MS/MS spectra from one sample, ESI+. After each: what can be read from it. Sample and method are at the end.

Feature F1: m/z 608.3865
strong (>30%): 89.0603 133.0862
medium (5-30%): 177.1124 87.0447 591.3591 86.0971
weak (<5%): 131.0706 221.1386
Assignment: Composition C26H58NO14+; not identified further. Estimated probability 0.99. RT = 250 s

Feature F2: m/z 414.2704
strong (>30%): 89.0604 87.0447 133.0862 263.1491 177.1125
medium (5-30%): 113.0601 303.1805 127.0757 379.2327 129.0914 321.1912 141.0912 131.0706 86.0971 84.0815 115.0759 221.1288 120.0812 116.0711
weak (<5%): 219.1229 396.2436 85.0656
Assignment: Likely formula C18H36O9 ([M+NH4]+, ion C18H40NO9+). Estimated probability 0.92. RT = 264 s

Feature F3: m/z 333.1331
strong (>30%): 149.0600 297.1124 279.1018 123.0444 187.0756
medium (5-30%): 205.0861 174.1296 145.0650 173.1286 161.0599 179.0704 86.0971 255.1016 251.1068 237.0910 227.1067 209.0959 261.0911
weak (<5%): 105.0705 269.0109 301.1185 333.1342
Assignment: Composition C18H21O6+; not identified further. Estimated probability 1.00. RT = 225 s

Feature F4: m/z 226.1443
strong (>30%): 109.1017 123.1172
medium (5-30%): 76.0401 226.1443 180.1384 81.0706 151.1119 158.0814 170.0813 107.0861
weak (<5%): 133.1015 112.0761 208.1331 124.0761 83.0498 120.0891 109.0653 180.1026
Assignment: Composition C12H20NO3+; not identified further. Estimated probability 1.00. RT = 228 s

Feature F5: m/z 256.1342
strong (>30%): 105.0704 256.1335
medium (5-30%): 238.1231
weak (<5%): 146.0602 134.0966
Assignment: Likely formula C16H17NO2 ([M+H]+, ion C16H18NO2+). Estimated probability 0.99. RT = 249 s.
Chance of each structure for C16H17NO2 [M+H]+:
  O=C(CNCCc1ccccc1)c1ccc(O)cc1 (in silico) 0.09
  1-(3-hydroxyphenyl)-2-(2-phenylethylamino)ethanone, O=C(CNCCc1ccccc1)c1cccc(O)c1 0.05
  none of these 0.86

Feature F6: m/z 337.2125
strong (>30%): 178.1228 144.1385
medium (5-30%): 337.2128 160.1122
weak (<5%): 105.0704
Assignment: Likely formula C18H28N2O4 ([M+H]+, ion C18H29N2O4+). Estimated probability 0.82. RT = 223 s

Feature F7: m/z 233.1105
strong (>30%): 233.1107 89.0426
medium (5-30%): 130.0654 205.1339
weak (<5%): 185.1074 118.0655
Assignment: Best ion formula, uncertain: C13H17N2S+. Estimated probability 0.74. RT = 257 s.
Chance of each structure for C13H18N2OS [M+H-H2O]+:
  3-(4-aminophenyl)-N-(3-methylsulfanylpropyl)prop-2-enamide, CSCCCNC(=O)C=Cc1ccc(N)cc1 0.15
  CSCCCNC(=O)C1Cc2ccccc2N1 0.08
  none of these 0.77

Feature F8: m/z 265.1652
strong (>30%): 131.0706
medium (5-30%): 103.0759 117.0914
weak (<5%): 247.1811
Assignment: Likely formula C12H24O6 ([M+H]+, ion C12H25O6+). Estimated probability 0.97. RT = 242 s.
Chance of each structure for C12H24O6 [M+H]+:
  CC(O)COC(C)COC(C)COC(C)C(=O)O (in silico) 0.15
  2-[2-(2-hydroxypropoxy)propoxy]propyl 2-hydroxypropanoate, CC(O)COC(C)COC(C)COC(=O)C(C)O 0.05
  18-Crown-6, C1COCCOCCOCCOCCOCCO1 0.03
  none of these 0.77

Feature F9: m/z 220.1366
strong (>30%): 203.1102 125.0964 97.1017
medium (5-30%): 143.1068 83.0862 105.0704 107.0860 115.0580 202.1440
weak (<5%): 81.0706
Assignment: Composition C10H22NO2S+; not identified further. Estimated probability 0.96. RT = 277 s

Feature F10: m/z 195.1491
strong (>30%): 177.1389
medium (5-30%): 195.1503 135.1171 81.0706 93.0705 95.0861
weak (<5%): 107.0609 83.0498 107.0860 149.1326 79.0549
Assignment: Best ion formula, uncertain: C11H19N2O+. Estimated probability 0.70. RT = 227 s

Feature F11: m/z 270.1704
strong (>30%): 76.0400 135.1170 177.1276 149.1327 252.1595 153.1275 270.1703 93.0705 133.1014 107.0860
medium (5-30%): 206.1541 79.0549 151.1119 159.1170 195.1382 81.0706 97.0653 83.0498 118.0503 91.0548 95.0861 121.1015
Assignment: Likely formula C14H23NO4 ([M+H]+, ion C14H24NO4+). Estimated probability 0.71. RT = 277 s.
Chance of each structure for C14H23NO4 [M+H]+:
  CCCCCC1C(=O)CCC1CC(=O)NCC(=O)O (in silico) 0.12
  none of these 0.88

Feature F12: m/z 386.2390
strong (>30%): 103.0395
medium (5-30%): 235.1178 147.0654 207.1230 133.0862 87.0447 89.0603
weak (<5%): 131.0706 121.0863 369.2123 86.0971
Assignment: Likely formula C16H32O9 ([M+NH4]+, ion C16H36NO9+). Estimated probability 0.96. RT = 237 s

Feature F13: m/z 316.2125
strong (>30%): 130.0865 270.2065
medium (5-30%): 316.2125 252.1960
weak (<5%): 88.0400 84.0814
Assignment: Likely formula C16H29NO5 ([M+H]+, ion C16H30NO5+). Estimated probability 0.77. RT = 259 s

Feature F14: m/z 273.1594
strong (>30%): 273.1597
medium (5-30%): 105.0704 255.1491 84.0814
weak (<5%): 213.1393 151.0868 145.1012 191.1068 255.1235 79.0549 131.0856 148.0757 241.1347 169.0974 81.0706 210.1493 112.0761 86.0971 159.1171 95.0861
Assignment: Likely formula C16H20N2O2 ([M+H]+, ion C16H21N2O2+). Estimated probability 0.82. RT = 256 s

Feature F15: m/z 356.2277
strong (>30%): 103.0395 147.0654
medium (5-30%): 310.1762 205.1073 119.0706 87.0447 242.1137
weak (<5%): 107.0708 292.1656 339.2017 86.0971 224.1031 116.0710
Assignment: Likely formula C15H30O8 ([M+NH4]+, ion C15H34NO8+). Estimated probability 0.92. RT = 250 s

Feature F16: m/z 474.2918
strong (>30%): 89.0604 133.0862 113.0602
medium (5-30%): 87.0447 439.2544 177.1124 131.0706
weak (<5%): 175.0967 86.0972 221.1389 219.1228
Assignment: Likely formula C20H40O11 ([M+NH4]+, ion C20H44NO11+). Estimated probability 0.90. RT = 243 s.
Chance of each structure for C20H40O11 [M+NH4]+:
  O=C(O)CCCOCCOCCOCCOCCOCCOCCOCCOCCO (in silico) 0.07
  COC(=O)CCOCCOCCOCCOCCOCCOCCOCCOCCO 0.06
  none of these 0.87

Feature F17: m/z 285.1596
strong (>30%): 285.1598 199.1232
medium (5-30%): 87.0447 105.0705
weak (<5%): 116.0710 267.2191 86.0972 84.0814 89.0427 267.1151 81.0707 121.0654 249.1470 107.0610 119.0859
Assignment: Composition C17H21N2O2+; not identified further. Estimated probability 0.98. RT = 261 s

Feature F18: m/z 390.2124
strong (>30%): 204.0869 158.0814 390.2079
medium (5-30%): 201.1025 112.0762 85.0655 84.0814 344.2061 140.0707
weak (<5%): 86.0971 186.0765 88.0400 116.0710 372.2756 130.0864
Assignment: Composition C18H32NO8+; not identified further. Estimated probability 0.99. RT = 215 s

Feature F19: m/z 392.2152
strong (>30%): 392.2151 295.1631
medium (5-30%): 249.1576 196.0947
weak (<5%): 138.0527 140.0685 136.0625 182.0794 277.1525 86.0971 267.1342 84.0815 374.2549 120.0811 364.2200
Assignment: Likely formula C18H31N3O5 ([M+Na]+, ion C18H31N3NaO5+). Estimated probability 0.97. RT = 265 s

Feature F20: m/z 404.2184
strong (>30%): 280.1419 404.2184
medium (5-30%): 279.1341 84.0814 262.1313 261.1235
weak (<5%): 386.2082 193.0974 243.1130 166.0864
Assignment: Ion C21H30N3O5+; neutral C21H29N3O5, RDBE 9; structure open. RT = 251 s

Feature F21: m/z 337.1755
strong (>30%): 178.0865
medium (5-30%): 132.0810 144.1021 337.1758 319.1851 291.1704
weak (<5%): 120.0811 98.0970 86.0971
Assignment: Likely formula C17H24N2O5 ([M+H]+, ion C17H25N2O5+). Estimated probability 0.97. RT = 218 s.
Chance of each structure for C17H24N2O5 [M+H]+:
  CC(C)CC(NC(=O)C(Cc1ccccc1)NCC(=O)O)C(=O)O 0.49
  CC(C)CC(NC(=O)CNC(Cc1ccccc1)C(=O)O)C(=O)O (in silico) 0.05
  none of these 0.46

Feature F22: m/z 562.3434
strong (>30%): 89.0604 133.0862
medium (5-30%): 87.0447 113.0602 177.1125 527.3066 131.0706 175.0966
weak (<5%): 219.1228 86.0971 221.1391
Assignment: Likely formula C24H48O13 ([M+NH4]+, ion C24H52NO13+). Estimated probability 0.92. RT = 261 s.
Chance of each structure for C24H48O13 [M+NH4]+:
  COC(=O)CCOCCOCCOCCOCCOCCOCCOCCOCCOCCOCCO 0.40
  O=C(O)CCCOCCOCCOCCOCCOCCOCCOCCOCCOCCOCCO (in silico) 0.04
  none of these 0.56

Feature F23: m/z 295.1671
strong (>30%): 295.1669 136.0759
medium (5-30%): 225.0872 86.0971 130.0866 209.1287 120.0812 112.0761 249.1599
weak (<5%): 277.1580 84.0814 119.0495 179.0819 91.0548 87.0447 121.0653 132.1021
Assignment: C15H22N2O4, [M+H]+: H-Tyr-Leu-OH or an isomer (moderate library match). c1cc(CC(N)C(=O)NC(CC(C)C)C(=O)O)ccc1O Alternative with the same formula: H-Tyr-Ile-OH (CCC(C)C(NC(=O)C(N)Cc1ccc(O)cc1)C(=O)O). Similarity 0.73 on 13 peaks. RT = 216 s

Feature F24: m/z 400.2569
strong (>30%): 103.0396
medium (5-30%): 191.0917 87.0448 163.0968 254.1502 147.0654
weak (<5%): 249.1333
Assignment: Likely formula C17H34O9 ([M+NH4]+, ion C17H38NO9+). Estimated probability 0.97. RT = 263 s

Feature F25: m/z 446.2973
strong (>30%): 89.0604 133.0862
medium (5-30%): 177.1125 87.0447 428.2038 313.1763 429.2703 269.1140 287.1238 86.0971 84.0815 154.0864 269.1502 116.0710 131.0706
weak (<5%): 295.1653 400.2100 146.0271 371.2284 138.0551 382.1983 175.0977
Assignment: Likely formula C19H40O10 ([M+NH4]+, ion C19H44NO10+). Estimated probability 0.93. RT = 231 s.
Chance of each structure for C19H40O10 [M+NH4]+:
  CC(O)COCCOCCOCCOCCOCCOCCOCCOCCO 0.27
  CC(CO)OCCOCCOCCOCCOCCOCCOCCOCCO (in silico) 0.09
  nonaethylene glycol monomethyl ether, COCCOCCOCCOCCOCCOCCOCCOCCOCCO 0.07
  OCCCOCCOCCOCCOCCOCCOCCOCCOCCO (in silico) 0.04
  none of these 0.53

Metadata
Organism or sample type: Mus musculus
Instrument: Q Exactive
Study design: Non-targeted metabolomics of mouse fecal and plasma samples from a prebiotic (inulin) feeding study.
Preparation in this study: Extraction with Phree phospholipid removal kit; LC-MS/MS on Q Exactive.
Extract: Phree phospholipid removal kit
Material: feces
Treatment: inulin prebiotic
Data set: Plasma and Fecal Samples
